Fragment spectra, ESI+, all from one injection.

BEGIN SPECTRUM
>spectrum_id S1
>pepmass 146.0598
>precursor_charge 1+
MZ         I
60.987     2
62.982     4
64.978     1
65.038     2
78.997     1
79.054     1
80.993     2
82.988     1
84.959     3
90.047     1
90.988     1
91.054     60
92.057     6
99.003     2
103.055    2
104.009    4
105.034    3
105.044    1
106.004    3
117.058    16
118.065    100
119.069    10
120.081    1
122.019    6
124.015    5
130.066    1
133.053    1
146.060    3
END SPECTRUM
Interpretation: The ion is C9H8NO+. Confidence 1.00. It comes off at 11.6 min.
Assigned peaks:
- 91.054: C7H7+ (loss of C2HNO)
- 117.058: C8H7N+•
- 118.065: C8H8N+ (loss of CO)
- 146.060: C9H8NO+ precursor

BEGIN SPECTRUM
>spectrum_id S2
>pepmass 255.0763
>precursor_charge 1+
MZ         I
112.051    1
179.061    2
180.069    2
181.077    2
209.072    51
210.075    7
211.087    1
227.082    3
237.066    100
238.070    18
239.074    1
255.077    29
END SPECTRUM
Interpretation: Ion C14H11N2O3+, likely [M+H]+ of C14H10N2O3; structure open. Confidence 0.97. It comes off at 11.6 min.
Structure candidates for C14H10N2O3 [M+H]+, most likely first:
- 6-(hydroxymethyl)phenazine-1-carboxylic acid, O=C(O)c1cccc2nc3c(CO)cccc3nc12, p=0.12
- none of these, p=0.88
Assigned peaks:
- 209.072: C13H9N2O+ (loss of CH2O2)
- 237.066: C14H9N2O2+ (loss of H2O)
- 255.077: C14H11N2O3+ precursor

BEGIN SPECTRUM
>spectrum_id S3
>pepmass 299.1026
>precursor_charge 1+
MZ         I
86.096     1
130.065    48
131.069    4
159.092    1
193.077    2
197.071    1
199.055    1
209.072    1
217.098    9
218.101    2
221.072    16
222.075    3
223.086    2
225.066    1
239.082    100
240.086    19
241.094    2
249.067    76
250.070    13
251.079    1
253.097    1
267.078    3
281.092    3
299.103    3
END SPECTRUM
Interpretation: Tentative composition C16H15N2O4+. Confidence 0.65. It comes off at 11.7 min.
Assigned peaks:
- 130.065: C9H8N+
- 217.098: C12H13N2O2+ (loss of C4H2O2)
- 221.072: C14H9N2O+ (loss of C2H6O3)
- 239.082: C14H11N2O2+ (loss of C2H4O2)
- 249.067: C15H9N2O2+ (loss of CH6O2)
- 299.103: C16H15N2O4+ precursor

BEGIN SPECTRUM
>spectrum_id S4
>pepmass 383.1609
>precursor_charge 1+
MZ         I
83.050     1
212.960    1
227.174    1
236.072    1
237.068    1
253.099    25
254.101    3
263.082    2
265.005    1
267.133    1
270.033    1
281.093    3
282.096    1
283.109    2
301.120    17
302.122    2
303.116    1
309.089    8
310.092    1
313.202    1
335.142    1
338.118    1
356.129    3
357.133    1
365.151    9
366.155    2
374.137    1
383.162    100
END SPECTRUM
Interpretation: Ion C16H28N2NaO5S+, likely [M+Na]+ of C16H28N2O5S; structure open. Class: Fatty Acyls. Confidence 0.96. It comes off at 11.7 min.
Structure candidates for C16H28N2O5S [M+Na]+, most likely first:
- CC(C)=CC(=O)SCCNC(=O)CCNC(=O)C(O)C(C)(C)CO, p=0.21
- none of these, p=0.79
Assigned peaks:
- 227.174: C10H24N2NaO2+
- 236.072: C10H15NNaO2S+
- 253.099: C10H18N2NaO2S+
- 263.082: C11H16N2NaO2S+
- 281.093: C11H18N2NaO3S+
- 283.109: C11H20N2NaO3S+
- 301.120: C11H22N2NaO4S+ (loss of C5H6O)
- 309.089: C12H18N2NaO4S+ (loss of C4H10O)
- 365.151: C16H26N2NaO4S+ (loss of H2O)
- 383.162: C16H28N2NaO5S+ precursor

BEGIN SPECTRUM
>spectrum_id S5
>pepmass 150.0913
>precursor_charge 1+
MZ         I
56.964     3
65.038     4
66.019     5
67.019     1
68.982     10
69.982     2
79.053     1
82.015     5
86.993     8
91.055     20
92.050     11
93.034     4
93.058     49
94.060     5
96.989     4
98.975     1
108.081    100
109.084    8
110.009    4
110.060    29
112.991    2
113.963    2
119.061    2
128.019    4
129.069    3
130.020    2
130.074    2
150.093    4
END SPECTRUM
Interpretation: Ion C9H12NO+, likely [M+H]+ of C9H11NO; structure open. Confidence 0.94. It comes off at 12.2 min.
Assigned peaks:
- 91.055: C7H7+ (loss of C2H5NO)
- 92.050: C6H6N+ (loss of C3H6O)
- 93.034: C6H5O+ (loss of C3H7N)
- 93.058: C6H7N+•
- 108.081: C7H10N+ (loss of C2H2O)
- 110.060: C6H8NO+ (loss of C3H4)
- 150.093: C9H12NO+ precursor

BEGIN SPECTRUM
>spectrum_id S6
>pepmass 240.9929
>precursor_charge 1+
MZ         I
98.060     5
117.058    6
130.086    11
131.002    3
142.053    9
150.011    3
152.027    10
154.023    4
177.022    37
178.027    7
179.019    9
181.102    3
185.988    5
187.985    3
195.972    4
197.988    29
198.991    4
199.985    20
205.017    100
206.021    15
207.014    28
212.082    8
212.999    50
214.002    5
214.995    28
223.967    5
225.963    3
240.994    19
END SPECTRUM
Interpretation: Ion C10H7Cl2N2O+, likely [M+H]+ of C10H6Cl2N2O; structure open. Confidence 0.96. It comes off at 12.4 min.
Assigned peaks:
- 152.027: C8H7ClN+ (loss of C2ClNO)
- 177.022: C9H6ClN2+ (loss of CHClO)
- 185.988: C8H6Cl2N+ (loss of C2HNO)
- 197.988: C9H6Cl2N+ (loss of HNCO)
- 205.017: C10H6ClN2O+ (loss of HCl)
- 212.999: C9H7Cl2N2+ (loss of CO)
- 223.967: C10H4Cl2NO+ (loss of NH3)
- 240.994: C10H7Cl2N2O+ precursor

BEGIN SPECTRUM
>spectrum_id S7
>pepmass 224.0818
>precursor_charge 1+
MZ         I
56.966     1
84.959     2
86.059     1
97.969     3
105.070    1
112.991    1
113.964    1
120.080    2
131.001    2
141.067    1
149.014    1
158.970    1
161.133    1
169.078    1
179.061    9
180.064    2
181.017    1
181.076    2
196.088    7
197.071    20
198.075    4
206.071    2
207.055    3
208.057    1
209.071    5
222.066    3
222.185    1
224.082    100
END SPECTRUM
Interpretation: Ion C13H10N3O+, likely [M+H]+ of C13H9N3O; structure open. Confidence 0.93. It comes off at 12.7 min.
Assigned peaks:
- 179.061: C12H7N2+ (loss of CH3NO)
- 181.076: C12H9N2+ (loss of HNCO)
- 196.088: C12H10N3+ (loss of CO)
- 197.071: C12H9N2O+ (loss of HCN)
- 206.071: C13H8N3+ (loss of H2O)
- 207.055: C13H7N2O+ (loss of NH3)
- 224.082: C13H10N3O+ precursor

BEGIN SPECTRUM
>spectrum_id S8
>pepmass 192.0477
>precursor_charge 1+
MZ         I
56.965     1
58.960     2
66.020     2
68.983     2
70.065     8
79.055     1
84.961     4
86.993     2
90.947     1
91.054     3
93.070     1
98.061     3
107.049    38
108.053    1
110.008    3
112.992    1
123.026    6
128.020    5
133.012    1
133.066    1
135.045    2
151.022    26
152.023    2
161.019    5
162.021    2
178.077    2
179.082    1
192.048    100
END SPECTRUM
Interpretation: The ion is C10H10NOS+. Confidence 0.99. It comes off at 12.9 min.
Assigned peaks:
- 91.054: C7H7+
- 107.049: C7H7O+ (loss of C3H3NS)
- 123.026: C7H7S+ (loss of C3H3NO)
- 151.022: C8H7OS+ (loss of C2H3N)
- 192.048: C10H10NOS+ precursor

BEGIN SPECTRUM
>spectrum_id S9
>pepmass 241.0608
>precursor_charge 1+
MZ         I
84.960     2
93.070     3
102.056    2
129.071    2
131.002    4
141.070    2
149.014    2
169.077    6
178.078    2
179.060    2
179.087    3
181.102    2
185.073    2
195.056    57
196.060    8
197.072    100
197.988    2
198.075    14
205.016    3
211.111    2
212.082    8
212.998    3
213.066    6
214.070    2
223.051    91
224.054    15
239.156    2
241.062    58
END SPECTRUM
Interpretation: Ion C13H9N2O3+, likely [M+H]+ of C13H8N2O3; structure open. Confidence 0.92. It comes off at 12.9 min.
Structure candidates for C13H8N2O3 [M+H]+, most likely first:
- 2-oxo-1H-phenazine-1-carboxylic acid, O=C(O)C1C(=O)C=Cc2nc3ccccc3nc21, p=0.19
- 6-Hydroxy-1-phenazinecarboxylic acid, O=C(O)c1cccc2nc3c(=O)cccc-3[nH]c12, p=0.06
- none of these, p=0.75
Assigned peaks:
- 169.077: C11H9N2+ (loss of C2O3)
- 195.056: C12H7N2O+ (loss of CH2O2)
- 197.072: C12H9N2O+ (loss of CO2)
- 213.066: C12H9N2O2+ (loss of CO)
- 223.051: C13H7N2O2+ (loss of H2O)
- 241.062: C13H9N2O3+ precursor

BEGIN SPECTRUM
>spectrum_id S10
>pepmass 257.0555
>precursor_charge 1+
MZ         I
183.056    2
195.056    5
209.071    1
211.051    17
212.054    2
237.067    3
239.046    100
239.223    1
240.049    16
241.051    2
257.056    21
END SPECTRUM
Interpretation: The ion is C13H9N2O4+. Class: Diazanaphthalenes. Confidence 1.00. It comes off at 13.1 min.
Assigned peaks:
- 195.056: C12H7N2O+ (loss of CH2O3)
- 211.051: C12H7N2O2+ (loss of CH2O2)
- 239.046: C13H7N2O3+ (loss of H2O)
- 257.056: C13H9N2O4+ precursor

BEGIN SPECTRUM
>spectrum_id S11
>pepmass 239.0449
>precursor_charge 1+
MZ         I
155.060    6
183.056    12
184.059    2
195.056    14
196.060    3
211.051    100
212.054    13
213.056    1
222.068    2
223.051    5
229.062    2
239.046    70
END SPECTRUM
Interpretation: The ion is C13H7N2O3+. Confidence 0.98. It comes off at 13.1 min.
Structure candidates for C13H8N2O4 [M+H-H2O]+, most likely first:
- Phenacein, O=C(O)c1cc(O)cc2nc3c(O)cccc3nc12, p=0.07
- 2,9-dihydroxyphenazine-1-carboxylic acid, O=C(O)c1c(O)ccc2nc3cccc(O)c3nc12, p=0.05
- none of these, p=0.88
Assigned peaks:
- 155.060: C10H7N2+ (loss of C3O3)
- 183.056: C11H7N2O+ (loss of C2O2)
- 195.056: C12H7N2O+ (loss of CO2)
- 211.051: C12H7N2O2+ (loss of CO)
- 239.046: C13H7N2O3+ precursor

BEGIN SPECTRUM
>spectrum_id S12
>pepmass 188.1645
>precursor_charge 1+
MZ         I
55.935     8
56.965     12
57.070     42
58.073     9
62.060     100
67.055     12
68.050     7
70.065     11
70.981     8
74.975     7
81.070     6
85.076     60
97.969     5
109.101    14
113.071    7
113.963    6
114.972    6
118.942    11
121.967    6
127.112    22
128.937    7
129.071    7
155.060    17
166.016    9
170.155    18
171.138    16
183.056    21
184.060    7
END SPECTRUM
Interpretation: Ion C10H22NO2+, likely [M+H]+ of C10H21NO2; structure open. Confidence 0.99. It comes off at 13.2 min.
Structure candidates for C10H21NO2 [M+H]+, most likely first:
- NAE 8:0, CCCCCCCC(=O)NCCO, p=0.45
- none of these, p=0.55
Assigned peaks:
- 57.070: C4H9+
- 62.060: C2H8NO+
- 67.055: C5H7+
- 68.050: C4H6N+
- 70.065: C4H8N+
- 81.070: C6H9+
- 109.101: C8H13+ (loss of C2H9NO2)
- 127.112: C8H15O+ (loss of C2H7NO)
- 170.155: C10H20NO+ (loss of H2O)
- 171.138: C10H19O2+ (loss of NH3)

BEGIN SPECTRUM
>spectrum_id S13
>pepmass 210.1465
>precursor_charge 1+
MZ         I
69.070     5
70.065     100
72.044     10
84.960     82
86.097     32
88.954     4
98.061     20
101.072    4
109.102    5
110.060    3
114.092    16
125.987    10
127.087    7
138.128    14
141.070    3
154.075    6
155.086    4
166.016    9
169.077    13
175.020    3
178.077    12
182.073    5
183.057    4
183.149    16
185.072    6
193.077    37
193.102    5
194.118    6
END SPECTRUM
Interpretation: Ion C10H21NNaO2+, likely [M+Na]+ of C10H21NO2; structure open. Another ion of the same compound would help confirm this. Confidence 0.93. It comes off at 13.3 min.
Assigned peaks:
- 69.070: C5H9+
- 70.065: C4H8N+
- 72.044: C3H6NO+
- 86.097: C5H12N+
- 98.061: C5H8NO+
- 109.102: C8H13+
- 114.092: C6H12NO+ (loss of C4H9NaO)
- 138.128: C9H16N+ (loss of CH5NaO2)

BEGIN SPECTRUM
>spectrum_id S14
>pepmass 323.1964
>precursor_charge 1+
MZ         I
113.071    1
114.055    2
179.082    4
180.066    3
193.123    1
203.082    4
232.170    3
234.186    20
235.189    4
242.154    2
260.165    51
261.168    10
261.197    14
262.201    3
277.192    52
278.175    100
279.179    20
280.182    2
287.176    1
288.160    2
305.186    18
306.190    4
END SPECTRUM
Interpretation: The ion is C17H27N2O4+. Confidence 0.99. It comes off at 13.4 min.
Assigned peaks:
- 179.082: C9H11N2O2+
- 234.186: C15H24NO+ (loss of C2H3NO3)
- 260.165: C16H22NO2+ (loss of CH5NO2)
- 261.197: C16H25N2O+ (loss of CH2O3)
- 277.192: C16H25N2O2+ (loss of CH2O2)
- 278.175: C16H24NO3+ (loss of CH3NO)
- 305.186: C17H25N2O3+ (loss of H2O)

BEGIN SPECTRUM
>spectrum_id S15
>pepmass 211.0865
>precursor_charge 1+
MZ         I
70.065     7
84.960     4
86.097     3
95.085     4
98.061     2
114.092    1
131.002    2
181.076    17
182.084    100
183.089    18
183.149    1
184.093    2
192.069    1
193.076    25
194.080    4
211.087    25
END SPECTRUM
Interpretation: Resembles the [M+H]+ spectrum of Velnacrine (Nc1c2c(nc3ccccc13)CCCC2O, m/z 215.1179); the precursor differs by -H4. (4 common, 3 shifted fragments) Formula C13H10N2O, [M+H]+. The scaffold is a hypothesis. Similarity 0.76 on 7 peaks. It comes off at 13.5 min.
Assigned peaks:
- 181.076: C12H9N2+ (loss of CH2O)
- 182.084: C12H10N2+•
- 193.076: C13H9N2+ (loss of H2O)
- 211.087: C13H11N2O+ precursor

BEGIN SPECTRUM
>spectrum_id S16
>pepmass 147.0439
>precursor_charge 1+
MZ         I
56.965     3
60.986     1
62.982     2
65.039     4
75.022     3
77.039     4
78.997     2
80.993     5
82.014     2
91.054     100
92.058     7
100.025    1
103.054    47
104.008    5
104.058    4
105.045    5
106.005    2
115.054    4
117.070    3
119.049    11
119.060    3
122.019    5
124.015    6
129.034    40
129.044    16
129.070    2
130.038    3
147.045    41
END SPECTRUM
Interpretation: The ion is C9H7O2+. Confidence 1.00. It comes off at 13.6 min.
Assigned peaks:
- 65.039: C5H5+ (loss of C4H2O2)
- 77.039: C6H5+ (loss of C3H2O2)
- 91.054: C7H7+ (loss of C2O2)
- 103.054: C8H7+ (loss of CO2)
- 119.049: C8H7O+ (loss of CO)
- 129.034: C9H5O+ (loss of H2O)
- 147.045: C9H7O2+ precursor

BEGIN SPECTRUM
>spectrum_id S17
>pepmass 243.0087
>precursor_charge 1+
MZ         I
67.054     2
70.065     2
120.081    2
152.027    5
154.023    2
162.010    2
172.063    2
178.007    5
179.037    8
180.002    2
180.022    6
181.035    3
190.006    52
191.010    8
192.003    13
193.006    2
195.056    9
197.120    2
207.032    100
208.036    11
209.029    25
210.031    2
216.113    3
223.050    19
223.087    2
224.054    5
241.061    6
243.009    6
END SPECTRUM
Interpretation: Ion C10H9Cl2N2O+, likely [M+H]+ of C10H8Cl2N2O; structure open. Confidence 0.95. It comes off at 13.8 min.
Assigned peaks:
- 152.027: C8H7ClN+ (loss of C2H2ClNO)
- 178.007: C9H5ClNO+ (loss of CH4ClN)
- 179.037: C9H8ClN2+ (loss of CHClO)
- 180.022: C9H7ClNO+ (loss of CH2ClN)
- 190.006: C7H8Cl2N2+•
- 207.032: C10H8ClN2O+ (loss of HCl)
- 243.009: C10H9Cl2N2O+ precursor

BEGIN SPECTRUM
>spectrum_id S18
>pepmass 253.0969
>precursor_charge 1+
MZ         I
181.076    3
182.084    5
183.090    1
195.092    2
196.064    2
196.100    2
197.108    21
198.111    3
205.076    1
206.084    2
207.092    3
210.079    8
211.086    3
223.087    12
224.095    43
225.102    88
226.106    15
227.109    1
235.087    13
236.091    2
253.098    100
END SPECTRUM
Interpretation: Ion C15H13N2O2+, likely [M+H]+ of C15H12N2O2; structure open. Confidence 0.97. It comes off at 14.0 min.
Assigned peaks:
- 197.108: C13H13N2+ (loss of C2O2)
- 223.087: C14H11N2O+ (loss of CH2O)
- 224.095: C14H12N2O+•
- 225.102: C14H13N2O+ (loss of CO)
- 235.087: C15H11N2O+ (loss of H2O)
- 253.098: C15H13N2O2+ precursor

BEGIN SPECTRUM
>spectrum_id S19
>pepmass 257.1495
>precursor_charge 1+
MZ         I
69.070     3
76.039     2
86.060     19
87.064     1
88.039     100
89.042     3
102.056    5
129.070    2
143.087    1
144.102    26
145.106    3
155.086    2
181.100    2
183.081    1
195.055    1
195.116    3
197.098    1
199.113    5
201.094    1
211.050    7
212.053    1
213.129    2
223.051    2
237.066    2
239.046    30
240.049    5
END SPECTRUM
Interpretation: The ion is C12H21N2O4+. Confidence 0.93. It comes off at 14.3 min.
Assigned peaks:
- 86.060: C4H8NO+
- 88.039: C3H6NO2+
- 102.056: C4H8NO2+
- 144.102: C7H14NO2+

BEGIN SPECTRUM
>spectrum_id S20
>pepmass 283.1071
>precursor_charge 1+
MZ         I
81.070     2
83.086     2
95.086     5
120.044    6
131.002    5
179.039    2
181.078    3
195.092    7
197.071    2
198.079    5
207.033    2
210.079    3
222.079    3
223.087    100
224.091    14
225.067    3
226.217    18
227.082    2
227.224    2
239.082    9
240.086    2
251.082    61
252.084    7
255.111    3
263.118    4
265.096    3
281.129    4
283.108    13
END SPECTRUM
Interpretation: Ion C16H15N2O3+, likely [M+H]+ of C16H14N2O3; structure open. Confidence 0.89. It comes off at 14.4 min.
Structure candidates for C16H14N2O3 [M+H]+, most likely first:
- Saphenic acid methyl ester, COC(=O)c1cccc2nc3c(C(C)O)cccc3nc12, p=0.09
- COC(=O)c1c2n(c(=O)c3[nH]c4ccccc4c13)CCC2, p=0.04
- none of these, p=0.87
Assigned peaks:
- 120.044: C7H6NO+
- 195.092: C13H11N2+ (loss of C3H4O3)
- 223.087: C14H11N2O+ (loss of C2H4O2)
- 239.082: C14H11N2O2+ (loss of C2H4O)
- 251.082: C15H11N2O2+ (loss of CH4O)
- 283.108: C16H15N2O3+ precursor

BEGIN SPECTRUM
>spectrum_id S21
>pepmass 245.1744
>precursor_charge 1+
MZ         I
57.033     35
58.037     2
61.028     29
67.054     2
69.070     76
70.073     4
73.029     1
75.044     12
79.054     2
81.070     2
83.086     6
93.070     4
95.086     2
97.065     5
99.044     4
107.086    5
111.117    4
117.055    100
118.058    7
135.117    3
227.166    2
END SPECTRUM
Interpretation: The ion is C13H25O4+. Confidence 0.98. It comes off at 14.6 min.
Assigned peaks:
- 57.033: C3H5O+
- 61.028: C2H5O2+
- 69.070: C5H9+
- 75.044: C3H7O2+
- 83.086: C6H11+
- 97.065: C6H9O+
- 107.086: C8H11+
- 111.117: C8H15+
- 117.055: C5H9O3+

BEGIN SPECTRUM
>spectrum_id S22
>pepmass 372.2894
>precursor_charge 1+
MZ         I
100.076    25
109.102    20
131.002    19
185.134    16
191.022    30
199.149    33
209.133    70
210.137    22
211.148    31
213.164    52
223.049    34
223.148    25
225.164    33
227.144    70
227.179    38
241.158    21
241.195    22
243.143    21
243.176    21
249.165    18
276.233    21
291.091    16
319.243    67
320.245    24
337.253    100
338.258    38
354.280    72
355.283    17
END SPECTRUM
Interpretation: The ion is C24H38NO2+. Class: Steroids and steroid derivatives. Confidence 0.91. It comes off at 14.8 min.
Assigned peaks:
- 100.076: C5H10NO+
- 109.102: C8H13+
- 185.134: C14H17+
- 199.149: C15H19+
- 211.148: C16H19+
- 213.164: C16H21+
- 225.164: C17H21+
- 227.144: C16H19O+
- 227.179: C17H23+
- 241.195: C18H25+
- 243.176: C17H23O+
- 276.233: C18H30NO+ (loss of C6H8O)
- 319.243: C24H31+ (loss of 2 H2O + NH3)
- 337.253: C24H33O+ (loss of H2O + NH3)
- 354.280: C24H36NO+ (loss of H2O)

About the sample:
Sample origin: Pseudomonas aurantiaca
Instrument: maXis
Preparation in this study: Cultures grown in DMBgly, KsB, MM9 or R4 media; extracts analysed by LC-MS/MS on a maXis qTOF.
Sample metadata: medium: KsB; strain: PB-St2
Project: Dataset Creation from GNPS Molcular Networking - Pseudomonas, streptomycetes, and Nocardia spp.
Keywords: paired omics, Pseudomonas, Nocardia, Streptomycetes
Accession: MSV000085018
